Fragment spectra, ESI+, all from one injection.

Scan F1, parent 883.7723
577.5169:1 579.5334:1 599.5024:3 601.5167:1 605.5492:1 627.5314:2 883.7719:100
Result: Main product ions: 627.5314 C39H72NaO4+, 599.5024 C37H68NaO4+. Likely formula C55H104O6 ([M+Na]+, ion C55H104NaO6+). Class: Glycerolipids. (p = 0.98). tR 12.6 min. CE 21.

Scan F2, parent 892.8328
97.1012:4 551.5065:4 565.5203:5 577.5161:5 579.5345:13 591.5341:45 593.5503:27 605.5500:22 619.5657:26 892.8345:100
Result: Level 3: TG 53:1 | C56H106O6 | [M+NH4]+. tR 12.8 min. CE 21.

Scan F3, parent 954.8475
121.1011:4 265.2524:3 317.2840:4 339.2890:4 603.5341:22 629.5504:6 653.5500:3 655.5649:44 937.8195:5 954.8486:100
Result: Assigned ions: 655.5649 C43H75O4+, 603.5341 C39H71O4+. Lipid: TG 58:5 (C61H108O6, [M+NH4]+). Only the total of carbons and double bonds is known. tR 12.6 min. CE 21.

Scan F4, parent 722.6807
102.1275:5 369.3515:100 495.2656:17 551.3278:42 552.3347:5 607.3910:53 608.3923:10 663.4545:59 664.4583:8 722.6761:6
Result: Main product ions: 369.3515 C27H45+, 102.1275 C6H16N+. [M+NH4]+ of CE 22:2, C49H84O2 (rule-based lipid annotation). tR 12.9 min. CE 21.

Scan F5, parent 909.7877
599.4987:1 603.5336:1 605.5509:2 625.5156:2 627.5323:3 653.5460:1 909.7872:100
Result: Best ion formula, uncertain: C57H106NaO6+. tR 12.7 min. CE 21.

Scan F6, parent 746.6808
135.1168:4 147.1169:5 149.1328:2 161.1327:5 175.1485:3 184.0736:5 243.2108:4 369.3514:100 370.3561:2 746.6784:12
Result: Peaks explained: 369.3514 C27H45+, 243.2108 C18H27+, 161.1327 C12H17+, 147.1169 C11H15+, 135.1168 C10H15+. Fragments are those of a cholesteryl ester. Mass fits CE 24:4, C51H84O2, as [M+NH4]+. tR 12.7 min. CE 21.

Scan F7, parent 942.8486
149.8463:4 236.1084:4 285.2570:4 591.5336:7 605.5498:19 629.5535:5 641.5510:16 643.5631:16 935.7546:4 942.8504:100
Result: Fragment formulas: 641.5510 C42H73O4+, 605.5498 C39H73O4+, 591.5336 C38H71O4+, 285.2570 C21H33+. Lipid: TG 57:4 (C60H108O6, [M+NH4]+). tR 12.8 min. CE 21.

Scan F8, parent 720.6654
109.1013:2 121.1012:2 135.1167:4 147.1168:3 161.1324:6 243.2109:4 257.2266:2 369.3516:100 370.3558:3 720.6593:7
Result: Fragments: 369.3516 C27H45+, 161.1324 C12H17+. cholesteryl ester; CE 22:3; C49H82O2; [M+NH4]+. Double-bond position and branching are not determined. tR 12.6 min. CE 21.

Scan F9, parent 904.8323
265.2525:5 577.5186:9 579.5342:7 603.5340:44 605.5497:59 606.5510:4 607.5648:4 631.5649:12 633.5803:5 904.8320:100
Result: Level 3: TG 54:2 | C57H106O6 | [M+NH4]+. tR 12.8 min. CE 21.

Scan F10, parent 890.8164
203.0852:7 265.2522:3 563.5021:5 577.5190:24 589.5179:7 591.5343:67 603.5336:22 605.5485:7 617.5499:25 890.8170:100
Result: Lipid: TG 53:2 (C56H104O6, [M+NH4]+). tR 12.5 min. CE 21.

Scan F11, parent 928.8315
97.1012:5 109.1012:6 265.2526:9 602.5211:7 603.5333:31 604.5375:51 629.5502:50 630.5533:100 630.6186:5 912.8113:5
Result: Lipid: TG 56:4 (C59H106O6, [M+NH4]+). tR 12.5 min. CE 21.

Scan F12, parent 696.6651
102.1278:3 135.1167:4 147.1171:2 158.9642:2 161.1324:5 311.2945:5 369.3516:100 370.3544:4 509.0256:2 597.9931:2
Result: Main product ions: 369.3516 C27H45+, 311.2945 C20H39O2+, 161.1324 C12H17+. Fragments are those of a cholesteryl ester. Mass fits CE 20:1, C47H82O2, as [M+NH4]+. tR 12.7 min. CE 21.

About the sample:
Organism: Homo sapiens; human cytomegalovirus
Instrument: Thermo Orbitrap Exploris 240
Study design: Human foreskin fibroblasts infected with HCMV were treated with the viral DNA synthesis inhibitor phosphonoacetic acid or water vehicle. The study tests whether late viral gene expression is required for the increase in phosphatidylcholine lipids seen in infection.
Material: cultured primary fibroblast cells
Method: positive mode, reversed phase C18
Time: 72 hours post infection
Dose: 100 ug/mL
Strain: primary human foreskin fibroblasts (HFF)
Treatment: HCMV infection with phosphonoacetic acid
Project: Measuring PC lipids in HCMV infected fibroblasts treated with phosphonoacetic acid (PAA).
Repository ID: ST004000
